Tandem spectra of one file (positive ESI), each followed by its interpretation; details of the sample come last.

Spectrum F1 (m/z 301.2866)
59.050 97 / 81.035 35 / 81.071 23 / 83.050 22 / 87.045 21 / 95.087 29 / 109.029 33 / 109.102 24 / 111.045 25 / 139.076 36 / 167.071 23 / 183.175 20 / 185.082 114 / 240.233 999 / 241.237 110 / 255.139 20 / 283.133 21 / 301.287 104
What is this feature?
Ion C17H37N2O2+, likely [M+H]+ of C17H36N2O2; structure open. Confidence 0.93. RT 8.1 min.
Structure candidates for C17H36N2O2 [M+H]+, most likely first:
- lauramidopropyl dimethylamine oxide, CCCCCCCCCCCC(=O)NCCC[N+](C)(C)[O-]: 0.26
- something else: 0.74
Peak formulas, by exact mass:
- 59.050 = C3H7O+
- 240.233 = C15H30NO+ (loss of C2H7NO)
- 301.287 = C17H37N2O2+ (precursor)

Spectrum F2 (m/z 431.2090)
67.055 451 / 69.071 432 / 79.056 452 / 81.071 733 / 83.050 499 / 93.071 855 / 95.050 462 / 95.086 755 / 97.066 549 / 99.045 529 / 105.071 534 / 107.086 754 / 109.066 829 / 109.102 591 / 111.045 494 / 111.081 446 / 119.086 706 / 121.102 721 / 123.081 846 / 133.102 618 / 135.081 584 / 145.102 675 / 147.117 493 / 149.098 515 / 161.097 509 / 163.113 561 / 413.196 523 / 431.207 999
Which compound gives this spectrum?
Ion formula C24H31O7+; adduct and structure open. Confidence 0.99. RT 8.1 min.
Peak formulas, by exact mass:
- 67.055 = C5H7+
- 69.071 = C5H9+
- 79.056 = C6H7+
- 81.071 = C6H9+
- 83.050 = C5H7O+
- 93.071 = C7H9+
- 95.050 = C6H7O+
- 95.086 = C7H11+
- 97.066 = C6H9O+
- 99.045 = C5H7O2+
- 105.071 = C8H9+
- 107.086 = C8H11+
- 109.066 = C7H9O+
- 109.102 = C8H13+
- 111.045 = C6H7O2+
- 111.081 = C7H11O+
- 119.086 = C9H11+
- 145.102 = C11H13+
- 147.117 = C11H15+
- 149.098 = C10H13O+
- 161.097 = C11H13O+
- 163.113 = C11H15O+
- 413.196 = C24H29O6+ (loss of H2O)
- 431.207 = C24H31O7+ (precursor)

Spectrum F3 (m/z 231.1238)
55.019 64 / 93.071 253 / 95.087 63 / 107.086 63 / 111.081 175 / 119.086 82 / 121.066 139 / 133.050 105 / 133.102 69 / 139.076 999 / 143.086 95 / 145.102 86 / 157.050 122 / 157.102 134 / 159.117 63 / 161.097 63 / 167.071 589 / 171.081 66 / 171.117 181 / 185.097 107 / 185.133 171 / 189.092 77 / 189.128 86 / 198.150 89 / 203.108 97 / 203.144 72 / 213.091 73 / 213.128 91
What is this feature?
Ion C11H19O5+, likely [M+H]+ of C11H18O5; structure open. Confidence 0.96. RT 8.1 min.
Peak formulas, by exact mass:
- 93.071 = C7H9+
- 95.087 = C7H11+
- 107.086 = C8H11+
- 111.081 = C7H11O+
- 119.086 = C9H11+
- 121.066 = C8H9O+
- 133.050 = C5H9O4+ (loss of C6H10O)
- 139.076 = C8H11O2+ (loss of C3H8O3)
- 157.050 = C7H9O4+ (loss of C4H10O)
- 167.071 = C9H11O3+ (loss of C2H8O2)

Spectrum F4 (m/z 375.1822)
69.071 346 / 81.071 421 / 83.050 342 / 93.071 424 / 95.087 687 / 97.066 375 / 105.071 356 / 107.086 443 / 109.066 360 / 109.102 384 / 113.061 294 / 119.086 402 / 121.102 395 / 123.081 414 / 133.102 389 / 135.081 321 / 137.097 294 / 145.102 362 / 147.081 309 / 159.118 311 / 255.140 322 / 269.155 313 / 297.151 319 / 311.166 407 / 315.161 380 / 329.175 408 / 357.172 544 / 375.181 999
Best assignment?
Ion formula C21H27O6+; adduct and structure open. Confidence 1.00. RT 8.4 min.
Peak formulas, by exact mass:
- 69.071 = C5H9+
- 81.071 = C6H9+
- 83.050 = C5H7O+
- 93.071 = C7H9+
- 95.087 = C7H11+
- 97.066 = C6H9O+
- 105.071 = C8H9+
- 107.086 = C8H11+
- 109.066 = C7H9O+
- 109.102 = C8H13+
- 113.061 = C6H9O2+
- 119.086 = C9H11+
- 137.097 = C9H13O+
- 145.102 = C11H13+
- 147.081 = C10H11O+
- 159.118 = C12H15+
- 255.140 = C17H19O2+
- 269.155 = C18H21O2+
- 297.151 = C19H21O3+ (loss of C2H6O3)
- 311.166 = C20H23O3+ (loss of CH2O2 + H2O)
- 315.161 = C19H23O4+ (loss of C2H4O2)
- 329.175 = C20H25O4+ (loss of CH2O2)
- 357.172 = C21H25O5+ (loss of H2O)
- 375.181 = C21H27O6+ (precursor)

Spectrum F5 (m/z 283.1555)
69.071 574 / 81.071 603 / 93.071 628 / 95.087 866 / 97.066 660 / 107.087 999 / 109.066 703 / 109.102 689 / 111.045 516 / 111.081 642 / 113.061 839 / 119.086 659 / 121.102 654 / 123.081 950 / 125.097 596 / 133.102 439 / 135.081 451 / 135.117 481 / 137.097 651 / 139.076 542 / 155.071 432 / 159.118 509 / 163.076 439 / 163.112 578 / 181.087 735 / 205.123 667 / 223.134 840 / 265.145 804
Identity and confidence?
Ion formula C15H23O5+; adduct and structure open. Confidence 1.00. RT 8.1 min.
Peak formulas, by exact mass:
- 69.071 = C5H9+
- 81.071 = C6H9+
- 93.071 = C7H9+
- 95.087 = C7H11+
- 97.066 = C6H9O+
- 107.087 = C8H11+
- 109.066 = C7H9O+
- 109.102 = C8H13+
- 111.045 = C6H7O2+
- 111.081 = C7H11O+
- 113.061 = C6H9O2+
- 119.086 = C9H11+
- 125.097 = C8H13O+
- 135.117 = C10H15+
- 137.097 = C9H13O+
- 139.076 = C8H11O2+
- 155.071 = C8H11O3+
- 159.118 = C12H15+
- 163.076 = C10H11O2+
- 163.112 = C11H15O+
- 181.087 = C10H13O3+
- 205.123 = C13H17O2+ (loss of C2H6O3)
- 223.134 = C13H19O3+ (loss of C2H4O2)
- 265.145 = C15H21O4+ (loss of H2O)

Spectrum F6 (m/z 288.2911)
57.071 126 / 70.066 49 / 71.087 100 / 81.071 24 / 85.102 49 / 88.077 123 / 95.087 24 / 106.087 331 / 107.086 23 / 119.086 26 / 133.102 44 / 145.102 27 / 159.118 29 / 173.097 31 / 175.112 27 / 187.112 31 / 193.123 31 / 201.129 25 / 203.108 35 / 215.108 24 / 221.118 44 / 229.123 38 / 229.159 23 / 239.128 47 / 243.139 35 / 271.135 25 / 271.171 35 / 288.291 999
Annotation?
Ion formula C17H38NO2+; adduct and structure open. Confidence 0.92. RT 8.1 min.
Structure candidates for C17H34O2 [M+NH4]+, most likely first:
- Methyl hexadecanoate, CCCCCCCCCCCCCCCC(=O)OC: 0.30
- FA 17:0, CCCCCCCCCCCCCCCCC(=O)O: 0.10
- something else: 0.60
Peak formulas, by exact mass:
- 57.071 = C4H9+
- 70.066 = C4H8N+
- 71.087 = C5H11+
- 81.071 = C6H9+
- 85.102 = C6H13+
- 88.077 = C4H10NO+
- 95.087 = C7H11+
- 106.087 = C4H12NO2+
- 107.086 = C8H11+
- 288.291 = C17H38NO2+ (precursor)

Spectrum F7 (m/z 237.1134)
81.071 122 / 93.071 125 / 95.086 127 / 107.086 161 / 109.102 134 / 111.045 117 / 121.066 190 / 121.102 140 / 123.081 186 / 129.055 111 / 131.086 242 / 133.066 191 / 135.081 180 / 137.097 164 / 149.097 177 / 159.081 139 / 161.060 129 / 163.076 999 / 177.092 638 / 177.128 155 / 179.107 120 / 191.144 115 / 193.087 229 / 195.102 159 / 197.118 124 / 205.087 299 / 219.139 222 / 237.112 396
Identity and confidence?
Ion formula C13H17O4+; adduct and structure open. Confidence 1.00. RT 8.2 min.
Peak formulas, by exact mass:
- 81.071 = C6H9+
- 93.071 = C7H9+
- 95.086 = C7H11+
- 107.086 = C8H11+
- 109.102 = C8H13+
- 111.045 = C6H7O2+
- 121.066 = C8H9O+
- 129.055 = C6H9O3+
- 131.086 = C10H11+
- 133.066 = C9H9O+
- 137.097 = C9H13O+
- 149.097 = C10H13O+ (loss of C3H4O3)
- 159.081 = C11H11O+ (loss of C2H6O3)
- 161.060 = C10H9O2+ (loss of C3H8O2)
- 163.076 = C10H11O2+ (loss of C3H6O2)
- 177.092 = C11H13O2+ (loss of C2H4O2)
- 179.107 = C11H15O2+ (loss of C2H2O2)
- 193.087 = C11H13O3+ (loss of C2H4O)
- 195.102 = C11H15O3+ (loss of C2H2O)
- 205.087 = C12H13O3+ (loss of CH4O)
- 237.112 = C13H17O4+ (precursor)

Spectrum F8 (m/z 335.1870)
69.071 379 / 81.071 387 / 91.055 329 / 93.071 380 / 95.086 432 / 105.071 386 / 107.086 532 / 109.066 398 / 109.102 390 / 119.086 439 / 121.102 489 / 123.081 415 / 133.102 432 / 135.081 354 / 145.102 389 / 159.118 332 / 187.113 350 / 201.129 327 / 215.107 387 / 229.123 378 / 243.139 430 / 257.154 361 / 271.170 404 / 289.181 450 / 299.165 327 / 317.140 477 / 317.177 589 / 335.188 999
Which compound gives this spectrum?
Ion formula C19H27O5+; adduct and structure open. Confidence 0.99. RT 8.2 min.
Peak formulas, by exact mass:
- 69.071 = C5H9+
- 81.071 = C6H9+
- 91.055 = C7H7+
- 93.071 = C7H9+
- 95.086 = C7H11+
- 105.071 = C8H9+
- 107.086 = C8H11+
- 109.066 = C7H9O+
- 109.102 = C8H13+
- 119.086 = C9H11+
- 145.102 = C11H13+
- 159.118 = C12H15+
- 187.113 = C13H15O+
- 201.129 = C14H17O+
- 215.107 = C14H15O2+
- 229.123 = C15H17O2+
- 243.139 = C16H19O2+ (loss of C3H8O3)
- 257.154 = C17H21O2+ (loss of C2H6O3)
- 271.170 = C18H23O2+ (loss of CH2O2 + H2O)
- 289.181 = C18H25O3+ (loss of CH2O2)
- 299.165 = C19H23O3+ (loss of 2 H2O)
- 317.177 = C19H25O4+ (loss of H2O)
- 335.188 = C19H27O5+ (precursor)

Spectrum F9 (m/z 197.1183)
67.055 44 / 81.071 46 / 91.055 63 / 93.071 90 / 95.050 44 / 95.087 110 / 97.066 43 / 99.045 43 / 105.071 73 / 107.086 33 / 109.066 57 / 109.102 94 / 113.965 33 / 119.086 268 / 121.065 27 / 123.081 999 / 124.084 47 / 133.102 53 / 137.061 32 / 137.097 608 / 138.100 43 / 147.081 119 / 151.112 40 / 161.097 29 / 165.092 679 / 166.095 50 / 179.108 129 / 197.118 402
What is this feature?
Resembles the [M+H]+ spectrum of Methyl jasmonate (CCC=CCC1C(=O)CCC1CC(=O)OC, m/z 225.1485); the precursor differs by -C2H4. Formula C11H16O3, [M+H]+. Treat the relationship as a lead only. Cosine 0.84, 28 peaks. RT 8.2 min.
Peak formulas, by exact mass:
- 67.055 = C5H7+
- 81.071 = C6H9+
- 91.055 = C7H7+
- 93.071 = C7H9+
- 95.050 = C6H7O+
- 95.087 = C7H11+
- 97.066 = C6H9O+
- 105.071 = C8H9+ (loss of C3H8O3)
- 107.086 = C8H11+ (loss of C3H6O3)
- 109.066 = C7H9O+ (loss of C4H8O2)
- 109.102 = C8H13+ (loss of C3H4O3)
- 119.086 = C9H11+ (loss of C2H6O3)
- 121.065 = C8H9O+ (loss of C3H8O2)
- 137.061 = C8H9O2+ (loss of C3H8O)
- 137.097 = C9H13O+ (loss of C2H4O2)
- 147.081 = C10H11O+ (loss of CH6O2)
- 151.112 = C10H15O+ (loss of CH2O2)
- 161.097 = C11H13O+ (loss of 2 H2O)
- 165.092 = C10H13O2+ (loss of CH4O)
- 179.108 = C11H15O2+ (loss of H2O)
- 197.118 = C11H17O3+ (precursor)

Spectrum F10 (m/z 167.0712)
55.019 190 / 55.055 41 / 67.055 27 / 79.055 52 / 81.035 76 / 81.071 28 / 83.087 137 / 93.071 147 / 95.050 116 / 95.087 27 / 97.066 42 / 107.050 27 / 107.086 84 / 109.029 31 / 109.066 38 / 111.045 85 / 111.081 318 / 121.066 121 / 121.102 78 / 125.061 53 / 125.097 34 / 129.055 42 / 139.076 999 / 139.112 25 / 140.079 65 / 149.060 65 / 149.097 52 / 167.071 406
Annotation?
Ion formula C9H11O3+; adduct and structure open. Confidence 1.00. RT 8.1 min.
Peak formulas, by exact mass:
- 55.019 = C3H3O+
- 55.055 = C4H7+
- 79.055 = C6H7+ (loss of C3H4O3)
- 81.035 = C5H5O+ (loss of C4H6O2)
- 83.087 = C6H11+ (loss of C3O3)
- 93.071 = C7H9+ (loss of C2H2O3)
- 95.050 = C6H7O+ (loss of C3H4O2)
- 97.066 = C6H9O+ (loss of C3H2O2)
- 111.045 = C6H7O2+ (loss of C3H4O)
- 111.081 = C7H11O+ (loss of C2O2)
- 121.066 = C8H9O+ (loss of CH2O2)
- 125.061 = C7H9O2+ (loss of C2H2O)
- 129.055 = C6H9O3+ (loss of C3H2)
- 139.076 = C8H11O2+ (loss of CO)
- 149.060 = C9H9O2+ (loss of H2O)
- 167.071 = C9H11O3+ (precursor)

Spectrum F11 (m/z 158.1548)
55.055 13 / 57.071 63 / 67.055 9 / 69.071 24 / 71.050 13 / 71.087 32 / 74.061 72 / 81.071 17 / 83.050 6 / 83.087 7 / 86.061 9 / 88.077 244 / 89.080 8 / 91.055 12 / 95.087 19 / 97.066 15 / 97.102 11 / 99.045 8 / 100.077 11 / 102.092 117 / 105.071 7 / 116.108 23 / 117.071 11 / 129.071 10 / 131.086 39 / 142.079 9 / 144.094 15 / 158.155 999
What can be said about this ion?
Ion formula C9H20NO+; adduct and structure open. Confidence 1.00. RT 8.4 min.
Peak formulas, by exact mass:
- 55.055 = C4H7+
- 57.071 = C4H9+
- 69.071 = C5H9+ (loss of C4H11NO)
- 71.050 = C4H7O+ (loss of C5H13N)
- 71.087 = C5H11+ (loss of C4H9NO)
- 74.061 = C3H8NO+ (loss of C6H12)
- 81.071 = C6H9+ (loss of C3H11NO)
- 88.077 = C4H10NO+ (loss of C5H10)
- 95.087 = C7H11+ (loss of C2H9NO)
- 97.102 = C7H13+ (loss of C2H7NO)
- 100.077 = C5H10NO+ (loss of C4H10)
- 102.092 = C5H12NO+ (loss of C4H8)
- 116.108 = C6H14NO+ (loss of C3H6)
- 158.155 = C9H20NO+ (precursor)

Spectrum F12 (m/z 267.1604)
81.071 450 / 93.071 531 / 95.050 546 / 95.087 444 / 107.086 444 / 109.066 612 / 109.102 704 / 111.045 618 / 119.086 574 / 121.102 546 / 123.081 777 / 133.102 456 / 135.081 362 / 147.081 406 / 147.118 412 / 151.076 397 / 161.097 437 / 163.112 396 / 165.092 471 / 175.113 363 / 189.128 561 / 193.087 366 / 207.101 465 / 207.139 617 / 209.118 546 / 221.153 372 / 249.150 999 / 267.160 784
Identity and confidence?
Ion formula C15H23O4+; adduct and structure open. Confidence 1.00. RT 8.3 min.
Peak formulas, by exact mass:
- 81.071 = C6H9+
- 93.071 = C7H9+
- 95.050 = C6H7O+
- 95.087 = C7H11+
- 107.086 = C8H11+
- 109.066 = C7H9O+
- 109.102 = C8H13+
- 111.045 = C6H7O2+
- 119.086 = C9H11+
- 147.081 = C10H11O+
- 147.118 = C11H15+
- 151.076 = C9H11O2+
- 161.097 = C11H13O+
- 163.112 = C11H15O+
- 165.092 = C10H13O2+
- 175.113 = C12H15O+ (loss of C3H8O3)
- 189.128 = C13H17O+ (loss of C2H6O3)
- 193.087 = C11H13O3+ (loss of C4H10O)
- 207.139 = C13H19O2+ (loss of C2H4O2)
- 209.118 = C12H17O3+ (loss of C3H6O)
- 249.150 = C15H21O3+ (loss of H2O)
- 267.160 = C15H23O4+ (precursor)

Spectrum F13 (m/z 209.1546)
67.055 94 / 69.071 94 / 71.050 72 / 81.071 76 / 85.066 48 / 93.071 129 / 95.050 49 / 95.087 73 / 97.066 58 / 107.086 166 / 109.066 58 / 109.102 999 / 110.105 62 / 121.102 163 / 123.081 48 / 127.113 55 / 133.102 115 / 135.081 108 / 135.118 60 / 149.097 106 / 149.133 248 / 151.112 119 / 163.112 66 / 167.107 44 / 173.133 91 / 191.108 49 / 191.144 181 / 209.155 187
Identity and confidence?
Ion formula C13H21O2+; adduct and structure open. Confidence 1.00. RT 8.4 min.
Peak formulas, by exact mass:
- 67.055 = C5H7+
- 69.071 = C5H9+
- 71.050 = C4H7O+
- 81.071 = C6H9+
- 85.066 = C5H9O+
- 93.071 = C7H9+
- 95.050 = C6H7O+
- 95.087 = C7H11+
- 97.066 = C6H9O+
- 107.086 = C8H11+
- 109.066 = C7H9O+
- 109.102 = C8H13+
- 127.113 = C8H15O+ (loss of C5H6O)
- 135.118 = C10H15+ (loss of C3H6O2)
- 149.097 = C10H13O+ (loss of C3H8O)
- 149.133 = C11H17+ (loss of C2H4O2)
- 151.112 = C10H15O+ (loss of C3H6O)
- 163.112 = C11H15O+ (loss of C2H6O)
- 167.107 = C10H15O2+ (loss of C3H6)
- 173.133 = C13H17+ (loss of 2 H2O)
- 191.144 = C13H19O+ (loss of H2O)
- 209.155 = C13H21O2+ (precursor)

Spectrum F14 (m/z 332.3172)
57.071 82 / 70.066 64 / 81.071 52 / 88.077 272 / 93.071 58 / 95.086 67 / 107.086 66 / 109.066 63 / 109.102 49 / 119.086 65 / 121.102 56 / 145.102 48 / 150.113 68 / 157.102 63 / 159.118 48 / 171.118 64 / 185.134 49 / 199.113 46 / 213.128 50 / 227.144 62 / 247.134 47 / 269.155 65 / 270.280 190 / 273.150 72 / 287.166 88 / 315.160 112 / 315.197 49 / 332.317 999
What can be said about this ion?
Ion formula C19H42NO3+; adduct and structure open. Confidence 0.96. RT 8.3 min.
Peak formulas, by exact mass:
- 57.071 = C4H9+
- 81.071 = C6H9+
- 93.071 = C7H9+
- 95.086 = C7H11+
- 107.086 = C8H11+
- 109.066 = C7H9O+
- 109.102 = C8H13+
- 119.086 = C9H11+
- 150.113 = C6H16NO3+
- 270.280 = C17H36NO+ (loss of C2H6O2)
- 332.317 = C19H42NO3+ (precursor)

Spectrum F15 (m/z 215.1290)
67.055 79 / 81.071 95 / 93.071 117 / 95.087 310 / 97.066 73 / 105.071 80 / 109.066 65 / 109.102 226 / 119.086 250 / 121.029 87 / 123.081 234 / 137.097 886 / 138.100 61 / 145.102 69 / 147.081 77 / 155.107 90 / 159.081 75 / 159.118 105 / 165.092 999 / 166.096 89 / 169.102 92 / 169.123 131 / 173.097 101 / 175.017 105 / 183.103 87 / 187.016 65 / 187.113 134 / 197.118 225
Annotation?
Ion C11H19O4+, likely [M+H]+ of C11H18O4; structure open. Confidence 0.98. RT 8.2 min.
Peak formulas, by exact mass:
- 67.055 = C5H7+
- 81.071 = C6H9+
- 93.071 = C7H9+
- 95.087 = C7H11+
- 97.066 = C6H9O+
- 105.071 = C8H9+
- 109.066 = C7H9O+
- 109.102 = C8H13+
- 119.086 = C9H11+ (loss of C2H8O4)
- 137.097 = C9H13O+ (loss of C2H6O3)
- 147.081 = C10H11O+ (loss of CH8O3)
- 155.107 = C9H15O2+ (loss of C2H4O2)
- 165.092 = C10H13O2+ (loss of CH6O2)
- 169.123 = C10H17O2+ (loss of CH2O2)
- 183.103 = C10H15O3+ (loss of CH4O)
- 197.118 = C11H17O3+ (loss of H2O)

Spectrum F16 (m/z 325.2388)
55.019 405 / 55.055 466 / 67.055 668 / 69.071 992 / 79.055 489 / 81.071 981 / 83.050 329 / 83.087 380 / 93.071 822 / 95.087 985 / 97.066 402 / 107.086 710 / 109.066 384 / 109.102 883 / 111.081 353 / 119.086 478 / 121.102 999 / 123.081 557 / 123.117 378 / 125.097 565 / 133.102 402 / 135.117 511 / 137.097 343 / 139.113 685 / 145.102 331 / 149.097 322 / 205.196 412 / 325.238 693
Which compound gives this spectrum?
Level 3: related to the [M+H]+ ion of Sterebin A, CC(=O)C=CC1C(C)(O)C(O)C(O)C2C(C)(C)CCCC21C, with +CH2 (+14.0157 Da). Formula C19H32O4, [M+H]+. Probably one more CH2 (methylated form or homolog); the site is not known. The link is tentative. RT 8.4 min.
Peak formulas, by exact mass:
- 55.019 = C3H3O+
- 55.055 = C4H7+
- 67.055 = C5H7+
- 69.071 = C5H9+
- 79.055 = C6H7+
- 81.071 = C6H9+
- 83.050 = C5H7O+
- 83.087 = C6H11+
- 93.071 = C7H9+
- 95.087 = C7H11+
- 97.066 = C6H9O+
- 107.086 = C8H11+
- 109.066 = C7H9O+
- 109.102 = C8H13+
- 111.081 = C7H11O+
- 119.086 = C9H11+
- 123.117 = C9H15+
- 125.097 = C8H13O+
- 135.117 = C10H15+
- 137.097 = C9H13O+
- 139.113 = C9H15O+
- 145.102 = C11H13+
- 149.097 = C10H13O+
- 325.238 = C19H33O4+ (precursor)

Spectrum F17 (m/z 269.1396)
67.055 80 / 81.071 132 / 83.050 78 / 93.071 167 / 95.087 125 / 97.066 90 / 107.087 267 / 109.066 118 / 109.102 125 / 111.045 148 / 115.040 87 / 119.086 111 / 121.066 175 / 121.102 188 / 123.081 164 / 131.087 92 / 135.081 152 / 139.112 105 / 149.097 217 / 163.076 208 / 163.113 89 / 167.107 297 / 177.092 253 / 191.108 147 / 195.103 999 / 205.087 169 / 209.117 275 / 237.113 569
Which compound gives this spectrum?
Ion C14H21O5+, likely [M+H]+ of C14H20O5; structure open. Confidence 0.94. RT 8.2 min.
Peak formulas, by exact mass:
- 67.055 = C5H7+
- 81.071 = C6H9+
- 83.050 = C5H7O+
- 93.071 = C7H9+
- 95.087 = C7H11+
- 97.066 = C6H9O+
- 107.087 = C8H11+
- 109.066 = C7H9O+
- 109.102 = C8H13+
- 111.045 = C6H7O2+
- 115.040 = C5H7O3+
- 119.086 = C9H11+
- 121.066 = C8H9O+
- 131.087 = C10H11+
- 139.112 = C9H15O+
- 149.097 = C10H13O+
- 163.076 = C10H11O2+
- 163.113 = C11H15O+
- 167.107 = C10H15O2+
- 177.092 = C11H13O2+ (loss of C3H8O3)
- 191.108 = C12H15O2+ (loss of C2H6O3)
- 195.103 = C11H15O3+ (loss of C3H6O2)
- 205.087 = C12H13O3+ (loss of C2H8O2)
- 209.117 = C12H17O3+ (loss of C2H4O2)
- 237.113 = C13H17O4+ (loss of CH4O)

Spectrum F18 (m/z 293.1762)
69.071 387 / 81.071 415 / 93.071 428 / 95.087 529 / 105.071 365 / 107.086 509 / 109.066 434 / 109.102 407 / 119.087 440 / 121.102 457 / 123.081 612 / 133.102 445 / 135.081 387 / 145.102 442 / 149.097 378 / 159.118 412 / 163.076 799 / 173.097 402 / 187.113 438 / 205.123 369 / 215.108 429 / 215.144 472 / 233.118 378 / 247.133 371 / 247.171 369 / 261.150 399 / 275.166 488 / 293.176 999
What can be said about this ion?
Ion formula C17H25O4+; adduct and structure open. Confidence 1.00. RT 8.3 min.
Peak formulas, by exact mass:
- 69.071 = C5H9+
- 81.071 = C6H9+
- 93.071 = C7H9+
- 95.087 = C7H11+
- 105.071 = C8H9+
- 107.086 = C8H11+
- 109.066 = C7H9O+
- 109.102 = C8H13+
- 119.087 = C9H11+
- 145.102 = C11H13+
- 149.097 = C10H13O+
- 159.118 = C12H15+
- 163.076 = C10H11O2+
- 173.097 = C12H13O+
- 187.113 = C13H15O+
- 205.123 = C13H17O2+ (loss of C4H8O2)
- 215.108 = C14H15O2+ (loss of C3H10O2)
- 215.144 = C15H19O+ (loss of C2H6O3)
- 233.118 = C14H17O3+ (loss of C3H8O)
- 247.133 = C15H19O3+ (loss of C2H6O)
- 247.171 = C16H23O2+ (loss of CH2O2)
- 261.150 = C16H21O3+ (loss of CH4O)
- 275.166 = C17H23O3+ (loss of H2O)
- 293.176 = C17H25O4+ (precursor)

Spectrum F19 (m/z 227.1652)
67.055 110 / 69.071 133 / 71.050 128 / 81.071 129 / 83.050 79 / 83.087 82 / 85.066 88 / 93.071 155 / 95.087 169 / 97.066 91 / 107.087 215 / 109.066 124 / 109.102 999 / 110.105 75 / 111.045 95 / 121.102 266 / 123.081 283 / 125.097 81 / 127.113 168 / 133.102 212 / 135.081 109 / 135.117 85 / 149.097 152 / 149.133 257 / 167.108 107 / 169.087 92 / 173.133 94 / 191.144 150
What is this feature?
Ion C13H23O3+, likely [M+H]+ of C13H22O3; structure open. Confidence 0.88. RT 8.3 min.
Peak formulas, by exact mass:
- 67.055 = C5H7+
- 69.071 = C5H9+
- 71.050 = C4H7O+
- 81.071 = C6H9+
- 83.050 = C5H7O+
- 83.087 = C6H11+
- 85.066 = C5H9O+
- 93.071 = C7H9+
- 95.087 = C7H11+
- 97.066 = C6H9O+
- 107.087 = C8H11+
- 109.066 = C7H9O+
- 109.102 = C8H13+
- 111.045 = C6H7O2+
- 125.097 = C8H13O+
- 127.113 = C8H15O+
- 135.117 = C10H15+ (loss of C3H8O3)
- 149.097 = C10H13O+ (loss of C3H10O2)
- 149.133 = C11H17+ (loss of C2H6O3)
- 167.108 = C10H15O2+ (loss of C3H8O)
- 169.087 = C9H13O3+ (loss of C4H10)
- 173.133 = C13H17+ (loss of 3 H2O)
- 191.144 = C13H19O+ (loss of 2 H2O)

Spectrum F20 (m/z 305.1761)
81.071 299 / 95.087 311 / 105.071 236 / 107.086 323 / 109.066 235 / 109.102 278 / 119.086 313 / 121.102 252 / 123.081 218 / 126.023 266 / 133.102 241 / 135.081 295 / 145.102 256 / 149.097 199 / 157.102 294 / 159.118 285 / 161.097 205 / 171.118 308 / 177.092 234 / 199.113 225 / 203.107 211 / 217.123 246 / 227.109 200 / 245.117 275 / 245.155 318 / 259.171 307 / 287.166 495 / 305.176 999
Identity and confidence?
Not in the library, but it fragments like parthenolide (C=C1C(=O)OC2C1CCC(C)=CCCC1(C)OC21) offset by +56.0262 = +C3H4O. Ion C18H25O4+, neutral C18H24O4. The formula is firmer than the structure. RT 8.2 min.
Peak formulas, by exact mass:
- 81.071 = C6H9+
- 95.087 = C7H11+
- 105.071 = C8H9+
- 107.086 = C8H11+
- 109.066 = C7H9O+
- 109.102 = C8H13+
- 119.086 = C9H11+
- 145.102 = C11H13+
- 149.097 = C10H13O+
- 157.102 = C12H13+
- 159.118 = C12H15+
- 161.097 = C11H13O+
- 171.118 = C13H15+
- 177.092 = C11H13O2+
- 199.113 = C14H15O+
- 203.107 = C13H15O2+
- 217.123 = C14H17O2+ (loss of C4H8O2)
- 227.109 = C15H15O2+ (loss of C3H10O2)
- 245.155 = C16H21O2+ (loss of C2H4O2)
- 259.171 = C17H23O2+ (loss of CH2O2)
- 287.166 = C18H23O3+ (loss of H2O)
- 305.176 = C18H25O4+ (precursor)

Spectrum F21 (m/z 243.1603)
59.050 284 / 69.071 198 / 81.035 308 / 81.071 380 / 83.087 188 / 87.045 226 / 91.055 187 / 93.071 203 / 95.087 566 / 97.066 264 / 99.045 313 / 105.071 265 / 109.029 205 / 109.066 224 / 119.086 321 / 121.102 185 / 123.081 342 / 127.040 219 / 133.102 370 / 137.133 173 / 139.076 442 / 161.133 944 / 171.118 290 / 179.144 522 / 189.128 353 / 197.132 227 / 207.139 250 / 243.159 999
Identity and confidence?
Ion C13H23O4+, likely [M+H]+ of C13H22O4; structure open. Confidence 0.95. RT 8.4 min.
Peak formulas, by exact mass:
- 59.050 = C3H7O+
- 69.071 = C5H9+
- 81.035 = C5H5O+
- 81.071 = C6H9+
- 83.087 = C6H11+
- 87.045 = C4H7O2+
- 91.055 = C7H7+
- 93.071 = C7H9+
- 95.087 = C7H11+
- 97.066 = C6H9O+
- 99.045 = C5H7O2+
- 105.071 = C8H9+
- 109.029 = C6H5O2+
- 109.066 = C7H9O+
- 119.086 = C9H11+
- 127.040 = C6H7O3+
- 137.133 = C10H17+
- 139.076 = C8H11O2+
- 161.133 = C12H17+ (loss of CH6O4)
- 171.118 = C13H15+ (loss of H8O4)
- 179.144 = C12H19O+ (loss of CH2O2 + H2O)
- 189.128 = C13H17O+ (loss of 3 H2O)
- 207.139 = C13H19O2+ (loss of 2 H2O)
- 243.159 = C13H23O4+ (precursor)

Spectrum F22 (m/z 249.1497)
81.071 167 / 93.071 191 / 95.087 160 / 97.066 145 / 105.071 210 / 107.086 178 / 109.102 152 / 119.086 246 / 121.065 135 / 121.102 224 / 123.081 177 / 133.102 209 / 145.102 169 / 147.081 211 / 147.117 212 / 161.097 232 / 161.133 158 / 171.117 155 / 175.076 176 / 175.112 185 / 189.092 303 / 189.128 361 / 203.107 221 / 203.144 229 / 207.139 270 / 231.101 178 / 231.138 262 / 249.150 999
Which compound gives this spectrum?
Ion formula C15H21O3+; adduct and structure open. Confidence 1.00. RT 8.1 min.
Peak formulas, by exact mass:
- 81.071 = C6H9+
- 93.071 = C7H9+
- 95.087 = C7H11+
- 97.066 = C6H9O+
- 105.071 = C8H9+
- 107.086 = C8H11+
- 109.102 = C8H13+
- 119.086 = C9H11+
- 121.065 = C8H9O+
- 145.102 = C11H13+
- 147.081 = C10H11O+
- 147.117 = C11H15+
- 161.097 = C11H13O+ (loss of C4H8O2)
- 161.133 = C12H17+ (loss of C3H4O3)
- 171.117 = C13H15+ (loss of C2H6O3)
- 175.076 = C11H11O2+ (loss of C4H10O)
- 175.112 = C12H15O+ (loss of C3H6O2)
- 189.092 = C12H13O2+ (loss of C3H8O)
- 189.128 = C13H17O+ (loss of C2H4O2)
- 203.107 = C13H15O2+ (loss of C2H6O)
- 203.144 = C14H19O+ (loss of CH2O2)
- 207.139 = C13H19O2+ (loss of C2H2O)
- 231.138 = C15H19O2+ (loss of H2O)
- 249.150 = C15H21O3+ (precursor)

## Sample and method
Listed for the study as a whole: Synechococcus, environmental samples
Acquired on: Q Exactive
Method: Pos mode, MS2
Data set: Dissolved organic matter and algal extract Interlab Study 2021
